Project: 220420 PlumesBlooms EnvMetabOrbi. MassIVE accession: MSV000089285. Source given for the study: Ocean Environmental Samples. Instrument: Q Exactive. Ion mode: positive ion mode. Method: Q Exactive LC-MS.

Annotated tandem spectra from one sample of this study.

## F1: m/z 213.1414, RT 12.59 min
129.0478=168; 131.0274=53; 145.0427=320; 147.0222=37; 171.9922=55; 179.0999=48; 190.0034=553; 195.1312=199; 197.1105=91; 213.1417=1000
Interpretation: No confident match or formula.

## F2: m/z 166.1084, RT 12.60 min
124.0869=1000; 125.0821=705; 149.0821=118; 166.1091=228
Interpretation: Ion formula C7H12N5+; adduct and structure open.
Peak formulas, by exact mass: m/z 124.0869 C6H10N3+; m/z 125.0821 C5H9N4+; m/z 149.0821 C7H9N4+; m/z 166.1091 C7H12N5+ (precursor)

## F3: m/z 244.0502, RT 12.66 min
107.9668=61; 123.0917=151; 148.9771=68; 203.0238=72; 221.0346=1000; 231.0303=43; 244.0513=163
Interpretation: No confident match or formula.

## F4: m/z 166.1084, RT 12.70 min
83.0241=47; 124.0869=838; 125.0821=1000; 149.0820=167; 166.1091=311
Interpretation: Ion formula C7H12N5+; adduct and structure open.
Peak formulas, by exact mass: m/z 124.0869 C6H10N3+; m/z 125.0821 C5H9N4+; m/z 149.0820 C7H9N4+; m/z 166.1091 C7H12N5+ (precursor)
